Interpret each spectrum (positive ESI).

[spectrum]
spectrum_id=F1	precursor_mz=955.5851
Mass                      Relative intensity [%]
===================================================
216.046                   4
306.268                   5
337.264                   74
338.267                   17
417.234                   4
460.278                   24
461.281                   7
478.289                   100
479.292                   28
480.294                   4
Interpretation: No annotation. Observed at 4.8 min.

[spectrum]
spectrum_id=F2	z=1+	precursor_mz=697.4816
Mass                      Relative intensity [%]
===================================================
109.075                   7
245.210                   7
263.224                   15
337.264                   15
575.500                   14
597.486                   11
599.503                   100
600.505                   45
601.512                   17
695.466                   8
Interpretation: C39H70O8P+; most likely C39H69O8P as [M+H]+. No structure assigned. Class: Glycerophospholipids. Observed at 6.4 min.
Peak formulas, by exact mass: 245.210: C14H29O3+; 575.500: C37H67O4+; 597.486: C39H65O4+ loss of H5O4P; 599.503: C39H67O4+ loss of H3PO4

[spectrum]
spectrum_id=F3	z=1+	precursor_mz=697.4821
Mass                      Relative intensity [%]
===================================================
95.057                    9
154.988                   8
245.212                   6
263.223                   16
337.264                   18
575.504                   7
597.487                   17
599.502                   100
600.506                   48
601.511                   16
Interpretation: C39H70O8P+; most likely C39H69O8P as [M+H]+. No structure assigned. Class: Glycerophospholipids. Observed at 6.5 min.
Peak formulas, by exact mass: 245.212: C14H29O3+; 263.223: C14H31O4+; 575.504: C37H67O4+; 597.487: C39H65O4+ loss of H5O4P; 599.502: C39H67O4+ loss of H3PO4

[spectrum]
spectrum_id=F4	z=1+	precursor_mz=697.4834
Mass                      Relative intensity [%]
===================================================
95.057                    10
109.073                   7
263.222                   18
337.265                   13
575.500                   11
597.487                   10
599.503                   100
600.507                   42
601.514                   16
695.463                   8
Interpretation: C39H70O8P+; most likely C39H69O8P as [M+H]+. No structure assigned. Class: Glycerophospholipids. Observed at 6.4 min.
Peak formulas, by exact mass: 263.222: C14H31O4+; 575.500: C37H67O4+; 597.487: C39H65O4+ loss of H5O4P; 599.503: C39H67O4+ loss of H3PO4

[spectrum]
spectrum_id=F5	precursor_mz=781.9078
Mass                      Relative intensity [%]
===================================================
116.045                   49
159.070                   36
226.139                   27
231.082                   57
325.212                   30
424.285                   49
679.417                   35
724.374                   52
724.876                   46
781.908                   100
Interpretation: No annotation. Observed at 3.3 min.

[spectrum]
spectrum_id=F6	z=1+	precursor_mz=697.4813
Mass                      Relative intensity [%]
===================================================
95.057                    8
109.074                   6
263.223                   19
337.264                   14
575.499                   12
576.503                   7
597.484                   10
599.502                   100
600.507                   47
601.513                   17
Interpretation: C39H70O8P+; most likely C39H69O8P as [M+H]+. No structure assigned. Class: Glycerophospholipids. Observed at 6.5 min.
Peak formulas, by exact mass: 263.223: C14H31O4+; 597.484: C39H65O4+ loss of H5O4P; 599.502: C39H67O4+ loss of H3PO4

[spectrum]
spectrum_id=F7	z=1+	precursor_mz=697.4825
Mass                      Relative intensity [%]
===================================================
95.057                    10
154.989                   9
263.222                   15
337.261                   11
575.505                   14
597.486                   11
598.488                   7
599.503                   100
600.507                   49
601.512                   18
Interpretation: C39H70O8P+; most likely C39H69O8P as [M+H]+. No structure assigned. Class: Glycerophospholipids. Observed at 6.5 min.
Peak formulas, by exact mass: 154.989: C6H4O3P+; 263.222: C14H31O4+; 575.505: C37H67O4+; 597.486: C39H65O4+ loss of H5O4P; 599.503: C39H67O4+ loss of H3PO4

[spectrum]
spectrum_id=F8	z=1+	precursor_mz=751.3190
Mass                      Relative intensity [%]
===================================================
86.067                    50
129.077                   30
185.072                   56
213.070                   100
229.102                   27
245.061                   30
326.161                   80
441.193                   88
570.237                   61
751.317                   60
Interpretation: Best formula C37H41F3N8O6 as [M+H]+; not identified further. Observed at 2.7 min.
Peak formulas, by exact mass: 129.077: C4H9N4O+; 751.317: precursor

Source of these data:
Species named by the depositors: Several mushrooms species
Acquired on: impact HD
Material: mushroom fruiting body tissue
Setting: wild collected, mushroom festival, rural
Extract: methanol
Data set: Mount Pisgah Mushrooms 2019 Samples
